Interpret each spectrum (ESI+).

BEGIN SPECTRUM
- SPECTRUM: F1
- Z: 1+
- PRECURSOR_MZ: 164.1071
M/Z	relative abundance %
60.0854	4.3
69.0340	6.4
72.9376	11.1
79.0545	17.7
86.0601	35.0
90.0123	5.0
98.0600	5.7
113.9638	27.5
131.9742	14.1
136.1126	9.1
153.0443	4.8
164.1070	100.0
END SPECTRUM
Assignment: The ion is C10H14NO+. Eluted at 157 s.
Fragment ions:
- 69.0340 C4H5O+ (loss of C6H9N)
- 79.0545 C6H7+ (loss of C4H7NO)
- 86.0601 C4H8NO+ (loss of C6H6)
- 98.0600 C5H8NO+ (loss of C5H6)
- 136.1126 C9H14N+ (loss of CO)
- 164.1070 C10H14NO+ precursor

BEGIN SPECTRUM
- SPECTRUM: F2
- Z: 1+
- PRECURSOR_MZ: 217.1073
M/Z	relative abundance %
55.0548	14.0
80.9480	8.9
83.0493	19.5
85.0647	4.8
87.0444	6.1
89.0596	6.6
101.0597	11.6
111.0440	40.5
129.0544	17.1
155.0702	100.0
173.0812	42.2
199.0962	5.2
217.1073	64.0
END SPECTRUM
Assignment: C10H17O5+; most likely C10H16O5 as [M+H]+. No structure assigned. Eluted at 164 s.
Fragment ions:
- 55.0548 C4H7+
- 83.0493 C5H7O+
- 85.0647 C5H9O+
- 87.0444 C4H7O2+
- 89.0596 C4H9O2+
- 101.0597 C5H9O2+
- 111.0440 C6H7O2+
- 129.0544 C6H9O3+ (loss of C4H8O2)
- 155.0702 C8H11O3+ (loss of C2H6O2)
- 173.0812 C8H13O4+ (loss of C2H4O)
- 199.0962 C10H15O4+ (loss of H2O)
- 217.1073 C10H17O5+ precursor
Candidates, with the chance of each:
- Lactone G (AA-DEG), O=C1CCCCC(=O)OCCOCCO1 as [M+H]+ 0.30
- bis(2-hydroxyethyl) hexanedioate, O=C(CCCCC(=O)OCCO)OCCO as [M+H-H2O]+ 0.17
- something else 0.53

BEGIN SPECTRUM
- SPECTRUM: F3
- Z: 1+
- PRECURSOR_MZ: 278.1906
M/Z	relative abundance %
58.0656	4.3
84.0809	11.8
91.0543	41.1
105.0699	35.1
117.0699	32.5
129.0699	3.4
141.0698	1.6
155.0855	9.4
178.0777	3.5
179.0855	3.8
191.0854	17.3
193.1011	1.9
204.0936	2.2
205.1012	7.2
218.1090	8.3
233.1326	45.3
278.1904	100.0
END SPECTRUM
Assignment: Neutral formula C20H23N ([M+H]+); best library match Amitriptyline, SMILES CN(C)CCC=C1c2ccccc2CCc2ccccc21. Belongs to Benzenoids > Dibenzocycloheptenes. Eluted at 263 s.
Fragment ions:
- 58.0656 C3H8N+ dimethyliminium
- 84.0809 C5H10N+
- 91.0543 C7H7+ benzyl/tropylium
- 105.0699 C8H9+
- 117.0699 C9H9+
- 129.0699 C10H9+
- 141.0698 C11H9+
- 155.0855 C12H11+
- 179.0855 C14H11+ (loss of C6H13N)
- 191.0854 C15H11+ (loss of C5H13N)
- 193.1011 C15H13+ (loss of C5H11N)
- 205.1012 C16H13+ (loss of C4H11N)
- 218.1090 C17H14+•
- 233.1326 C18H17+ (loss of C2H7N)
- 278.1904 C20H24N+ precursor

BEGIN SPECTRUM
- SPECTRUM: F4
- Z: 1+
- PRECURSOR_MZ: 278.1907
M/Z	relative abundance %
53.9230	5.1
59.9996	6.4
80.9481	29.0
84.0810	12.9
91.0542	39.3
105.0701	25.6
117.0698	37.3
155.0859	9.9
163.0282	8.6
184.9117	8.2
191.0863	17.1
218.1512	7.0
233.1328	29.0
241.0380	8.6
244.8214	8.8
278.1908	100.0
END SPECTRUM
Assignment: The ion is C20H24N+. Likely class: Dibenzocycloheptenes. Eluted at 286 s.
Fragment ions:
- 84.0810 C5H10N+
- 91.0542 C7H7+
- 105.0701 C8H9+
- 117.0698 C9H9+
- 155.0859 C12H11+
- 191.0863 C15H11+ (loss of C5H13N)
- 233.1328 C18H17+ (loss of C2H7N)
- 278.1908 C20H24N+ precursor

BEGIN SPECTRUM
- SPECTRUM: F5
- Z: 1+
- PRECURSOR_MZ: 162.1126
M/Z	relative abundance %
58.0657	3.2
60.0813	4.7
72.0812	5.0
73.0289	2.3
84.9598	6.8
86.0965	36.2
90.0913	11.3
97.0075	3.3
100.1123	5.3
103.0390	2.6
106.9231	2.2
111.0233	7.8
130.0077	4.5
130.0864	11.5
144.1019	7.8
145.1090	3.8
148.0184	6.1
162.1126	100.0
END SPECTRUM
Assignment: The ion is C7H16NO3+. Eluted at 20 s.
Fragment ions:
- 58.0657 C3H8N+
- 60.0813 C3H10N+
- 72.0812 C4H10N+ (loss of C3H6O3)
- 73.0289 C3H5O2+ (loss of C4H11NO)
- 86.0965 C5H12N+ (loss of C2H4O3)
- 90.0913 C4H12NO+ (loss of C3H4O2)
- 100.1123 C6H14N+ (loss of CH2O3)
- 103.0390 C4H7O3+ (loss of C3H9N)
- 130.0864 C6H12NO2+ (loss of CH4O)
- 144.1019 C7H14NO2+ (loss of H2O)
- 162.1126 C7H16NO3+ precursor

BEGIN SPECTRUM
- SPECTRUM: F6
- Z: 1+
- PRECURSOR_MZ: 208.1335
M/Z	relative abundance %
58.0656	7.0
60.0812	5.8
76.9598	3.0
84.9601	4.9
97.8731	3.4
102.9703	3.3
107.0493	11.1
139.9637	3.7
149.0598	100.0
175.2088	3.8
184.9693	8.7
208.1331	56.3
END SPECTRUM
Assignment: The ion is C12H18NO2+. Eluted at 17 s.
Fragment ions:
- 58.0656 C3H8N+
- 60.0812 C3H10N+
- 107.0493 C7H7O+
- 149.0598 C9H9O2+ (loss of C3H9N)
- 208.1331 C12H18NO2+ precursor

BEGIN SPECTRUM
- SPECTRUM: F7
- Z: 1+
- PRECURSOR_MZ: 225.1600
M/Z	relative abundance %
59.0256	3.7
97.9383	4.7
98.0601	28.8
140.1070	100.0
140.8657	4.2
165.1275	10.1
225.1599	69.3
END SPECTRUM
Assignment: The ion is C12H21N2O2+. Eluted at 144 s.
Fragment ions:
- 98.0601 C5H8NO+
- 140.1070 C8H14NO+ (loss of C4H7NO)
- 165.1275 C11H17O+ (loss of CH4N2O)
- 225.1599 C12H21N2O2+ precursor
Candidates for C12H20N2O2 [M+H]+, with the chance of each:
- 1-[4-(2-oxopyrrolidin-1-yl)butyl]pyrrolidin-2-one, O=C1CCCN1CCCCN1CCCC1=O 0.22
- 1-[3-(2-oxopyrrolidin-1-yl)butyl]pyrrolidin-2-one, CC(CCN1CCCC1=O)N1CCCC1=O 0.14
- 1-[2-methyl-3-(2-oxopyrrolidin-1-yl)propyl]pyrrolidin-2-one, CC(CN1CCCC1=O)CN1CCCC1=O 0.08
- something else 0.56

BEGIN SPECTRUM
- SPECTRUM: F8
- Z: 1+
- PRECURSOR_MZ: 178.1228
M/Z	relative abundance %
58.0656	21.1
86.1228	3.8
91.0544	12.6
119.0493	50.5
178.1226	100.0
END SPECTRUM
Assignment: The ion is C11H16NO+. Likely class: Benzene and substituted derivatives. Eluted at 31 s.
Fragment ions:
- 58.0656 C3H8N+
- 91.0544 C7H7+ (loss of C4H9NO)
- 119.0493 C8H7O+ (loss of C3H9N)
- 178.1226 C11H16NO+ precursor
Candidates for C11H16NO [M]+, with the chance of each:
- (3-formylphenyl)methyl-trimethylazanium, C[N+](C)(C)Cc1cccc(C=O)c1 0.34
- (2-formylphenyl)methyl-trimethylazanium, C[N+](C)(C)Cc1ccccc1C=O 0.27
- trimethyl(phenacyl)azanium, C[N+](C)(C)CC(=O)c1ccccc1 0.16
- (4-formylphenyl)methyl-trimethylazanium, C[N+](C)(C)Cc1ccc(C=O)cc1 0.04
- something else 0.19

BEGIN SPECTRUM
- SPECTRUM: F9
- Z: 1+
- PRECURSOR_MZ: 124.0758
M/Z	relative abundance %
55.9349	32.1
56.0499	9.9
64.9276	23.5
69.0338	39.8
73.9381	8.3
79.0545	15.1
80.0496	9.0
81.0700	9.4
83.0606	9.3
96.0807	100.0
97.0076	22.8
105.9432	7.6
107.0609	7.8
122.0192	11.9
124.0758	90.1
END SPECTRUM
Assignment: The ion is C7H10NO+. Eluted at 157 s.
Fragment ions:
- 56.0499 C3H6N+ (loss of C4H4O)
- 69.0338 C4H5O+ (loss of C3H5N)
- 79.0545 C6H7+ (loss of CH3NO)
- 80.0496 C5H6N+ (loss of C2H4O)
- 81.0700 C6H9+ (loss of HNCO)
- 96.0807 C6H10N+ (loss of CO)
- 124.0758 C7H10NO+ precursor

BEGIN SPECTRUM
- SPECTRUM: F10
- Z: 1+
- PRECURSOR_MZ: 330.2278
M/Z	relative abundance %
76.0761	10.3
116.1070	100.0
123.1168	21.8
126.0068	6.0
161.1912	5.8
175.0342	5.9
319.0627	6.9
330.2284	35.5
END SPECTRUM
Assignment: C17H32NO5+; most likely C17H31NO5 as [M+H]+. No structure assigned. Likely class: Fatty Acyls. Eluted at 155 s.
Fragment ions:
- 76.0761 C3H10NO+
- 116.1070 C6H14NO+
- 123.1168 C9H15+
- 330.2284 C17H32NO5+ precursor
Candidates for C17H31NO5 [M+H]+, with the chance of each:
- COCCN1C(C)(C)CC(OC(=O)CCCC(=O)O)CC1(C)C (in silico) 0.09
- COCCN1C(C)(C)CC(OC(=O)CCC(=O)OC)CC1(C)C (in silico) 0.06
- something else 0.85

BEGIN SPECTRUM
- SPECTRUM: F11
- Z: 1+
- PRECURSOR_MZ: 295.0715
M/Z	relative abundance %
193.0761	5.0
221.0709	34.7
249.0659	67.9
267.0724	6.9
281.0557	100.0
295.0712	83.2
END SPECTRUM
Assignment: The ion is C16H11N2O4+. Eluted at 265 s.
Fragment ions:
- 193.0761 C13H9N2+
- 221.0709 C14H9N2O+ (loss of C2H2O3)
- 249.0659 C15H9N2O2+ (loss of CH2O2)
- 281.0557 C15H9N2O4+ (loss of CH2)
- 295.0712 C16H11N2O4+ precursor

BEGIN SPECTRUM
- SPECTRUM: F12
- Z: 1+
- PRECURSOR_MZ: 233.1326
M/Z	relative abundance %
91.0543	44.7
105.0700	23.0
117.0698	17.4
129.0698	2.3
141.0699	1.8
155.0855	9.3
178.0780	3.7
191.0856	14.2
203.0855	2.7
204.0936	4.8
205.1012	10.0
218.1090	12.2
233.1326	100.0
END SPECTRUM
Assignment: The ion is C18H17+. Eluted at 265 s.
Fragment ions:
- 91.0543 C7H7+
- 105.0700 C8H9+
- 117.0698 C9H9+
- 129.0698 C10H9+
- 141.0699 C11H9+ (loss of C7H8)
- 155.0855 C12H11+ (loss of C6H6)
- 191.0856 C15H11+ (loss of C3H6)
- 203.0855 C16H11+ (loss of C2H6)
- 204.0936 C16H12+•
- 205.1012 C16H13+ (loss of C2H4)
- 218.1090 C17H14+•
- 233.1326 C18H17+ precursor

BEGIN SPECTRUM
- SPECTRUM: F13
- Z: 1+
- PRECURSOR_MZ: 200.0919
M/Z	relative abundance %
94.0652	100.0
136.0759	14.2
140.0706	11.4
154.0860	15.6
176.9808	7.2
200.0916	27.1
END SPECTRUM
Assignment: C9H14NO4+; most likely C9H13NO4 as [M+H]+. No structure assigned. Eluted at 241 s.
Fragment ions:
- 94.0652 C6H8N+
- 136.0759 C8H10NO+ (loss of CH2O2 + H2O)
- 140.0706 C7H10NO2+ (loss of C2H4O2)
- 154.0860 C8H12NO2+ (loss of CH2O2)
- 200.0916 C9H14NO4+ precursor

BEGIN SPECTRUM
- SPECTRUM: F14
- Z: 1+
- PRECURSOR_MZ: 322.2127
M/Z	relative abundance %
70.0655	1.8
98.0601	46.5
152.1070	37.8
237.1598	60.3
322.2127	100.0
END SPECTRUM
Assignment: C17H28N3O3+; most likely C17H27N3O3 as [M+H]+. No structure assigned. Eluted at 151 s.
Fragment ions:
- 98.0601 C5H8NO+
- 152.1070 C9H14NO+
- 237.1598 C13H21N2O2+ (loss of C4H7NO)
- 322.2127 C17H28N3O3+ precursor

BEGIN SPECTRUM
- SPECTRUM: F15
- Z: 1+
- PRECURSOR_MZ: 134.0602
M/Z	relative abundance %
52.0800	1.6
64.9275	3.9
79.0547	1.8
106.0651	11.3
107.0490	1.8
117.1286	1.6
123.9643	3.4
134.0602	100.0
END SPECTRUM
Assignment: The ion is C8H8NO+. Eluted at 249 s.
Fragment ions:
- 79.0547 C6H7+ (loss of C2HNO)
- 106.0651 C7H8N+ (loss of CO)
- 107.0490 C7H7O+ (loss of HCN)
- 134.0602 C8H8NO+ precursor
Candidates, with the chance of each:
- 2-Oxindole, O=C1Cc2ccccc2N1 as [M+H]+ 0.09
- Phenylglycine, NC(C(=O)O)c1ccccc1 as [M+H-H2O]+ 0.05
- 2-Amino-3-methylbenzoic acid, Cc1cccc(C(=O)O)c1N as [M+H-H2O]+ 0.04
- something else 0.82

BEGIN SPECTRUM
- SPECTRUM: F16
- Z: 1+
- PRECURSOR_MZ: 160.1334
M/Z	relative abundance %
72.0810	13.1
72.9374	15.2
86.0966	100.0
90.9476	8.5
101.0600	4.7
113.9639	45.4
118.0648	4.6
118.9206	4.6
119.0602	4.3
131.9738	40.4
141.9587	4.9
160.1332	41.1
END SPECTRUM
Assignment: The ion is C8H18NO2+. Eluted at 24 s.
Fragment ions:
- 72.0810 C4H10N+ (loss of C4H8O2)
- 86.0966 C5H12N+ (loss of C3H6O2)
- 101.0600 C5H9O2+ (loss of C3H9N)
- 160.1332 C8H18NO2+ precursor

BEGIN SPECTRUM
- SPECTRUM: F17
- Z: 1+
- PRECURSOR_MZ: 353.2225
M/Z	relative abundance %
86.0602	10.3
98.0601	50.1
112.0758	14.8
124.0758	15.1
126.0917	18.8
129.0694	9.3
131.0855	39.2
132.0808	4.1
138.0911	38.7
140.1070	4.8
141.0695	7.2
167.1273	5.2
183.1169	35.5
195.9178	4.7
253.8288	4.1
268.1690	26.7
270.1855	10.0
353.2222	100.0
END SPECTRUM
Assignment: The ion is C22H29N2O2+. Eluted at 267 s.
Fragment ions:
- 86.0602 C4H8NO+
- 98.0601 C5H8NO+
- 112.0758 C6H10NO+
- 124.0758 C7H10NO+
- 126.0917 C7H12NO+
- 129.0694 C10H9+
- 131.0855 C10H11+
- 132.0808 C9H10N+
- 138.0911 C8H12NO+
- 140.1070 C8H14NO+
- 141.0695 C11H9+
- 183.1169 C14H15+
- 268.1690 C18H22NO+ (loss of C4H7NO)
- 270.1855 C18H24NO+ (loss of C4H5NO)
- 353.2222 C22H29N2O2+ precursor

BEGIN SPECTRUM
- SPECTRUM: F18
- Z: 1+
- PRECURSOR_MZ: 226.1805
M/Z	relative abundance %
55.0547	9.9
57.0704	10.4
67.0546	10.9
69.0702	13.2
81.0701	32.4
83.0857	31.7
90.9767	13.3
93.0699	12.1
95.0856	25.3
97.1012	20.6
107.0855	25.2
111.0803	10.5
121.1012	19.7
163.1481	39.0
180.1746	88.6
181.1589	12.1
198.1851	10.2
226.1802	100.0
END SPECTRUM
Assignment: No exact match. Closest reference: FA 13:1;O2 ([M+H-H2O]+ 227.1642), shifted by -0.9840 (+HN -O). That gives C13H24NO2+. Likely change: O replaced by NH (such as acid to amide). The link is tentative. Eluted at 262 s.
Fragment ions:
- 55.0547 C4H7+
- 57.0704 C4H9+
- 67.0546 C5H7+
- 69.0702 C5H9+
- 81.0701 C6H9+
- 83.0857 C6H11+
- 93.0699 C7H9+
- 95.0856 C7H11+
- 97.1012 C7H13+
- 107.0855 C8H11+
- 111.0803 C7H11O+
- 121.1012 C9H13+
- 163.1481 C12H19+ (loss of CH5NO2)
- 180.1746 C12H22N+ (loss of CH2O2)
- 181.1589 C12H21O+ (loss of CH3NO)
- 226.1802 C13H24NO2+ precursor

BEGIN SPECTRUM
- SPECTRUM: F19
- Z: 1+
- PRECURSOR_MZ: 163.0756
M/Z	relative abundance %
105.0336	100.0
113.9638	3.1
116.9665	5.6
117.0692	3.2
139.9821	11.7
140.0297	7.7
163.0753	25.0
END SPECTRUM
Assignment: The ion is C10H11O2+. Eluted at 255 s.
Fragment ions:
- 105.0336 C7H5O+ (loss of C3H6O)
- 163.0753 C10H11O2+ precursor
Candidates, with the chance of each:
- 3-hydroxypropyl benzoate, O=C(OCCCO)c1ccccc1 as [M+H-H2O]+ 0.04
- Benzoylacetone, CC(=O)CC(=O)c1ccccc1 as [M+H]+ 0.04
- Allyl benzoate, C=CCOC(=O)c1ccccc1 as [M+H]+ 0.04
- something else 0.88

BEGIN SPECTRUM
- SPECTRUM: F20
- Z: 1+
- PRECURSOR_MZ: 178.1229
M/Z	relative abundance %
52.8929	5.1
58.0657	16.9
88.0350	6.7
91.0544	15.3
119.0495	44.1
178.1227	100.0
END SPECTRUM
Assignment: The ion is C11H16NO+. Eluted at 9 s.
Fragment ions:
- 58.0657 C3H8N+
- 91.0544 C7H7+ (loss of C4H9NO)
- 119.0495 C8H7O+ (loss of C3H9N)
- 178.1227 C11H16NO+ precursor
Candidates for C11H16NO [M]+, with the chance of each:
- (3-formylphenyl)methyl-trimethylazanium, C[N+](C)(C)Cc1cccc(C=O)c1 0.34
- (2-formylphenyl)methyl-trimethylazanium, C[N+](C)(C)Cc1ccccc1C=O 0.27
- trimethyl(phenacyl)azanium, C[N+](C)(C)CC(=O)c1ccccc1 0.16
- (4-formylphenyl)methyl-trimethylazanium, C[N+](C)(C)Cc1ccc(C=O)cc1 0.04
- something else 0.19

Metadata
Mass spectrometer: Q Exactive
Sample: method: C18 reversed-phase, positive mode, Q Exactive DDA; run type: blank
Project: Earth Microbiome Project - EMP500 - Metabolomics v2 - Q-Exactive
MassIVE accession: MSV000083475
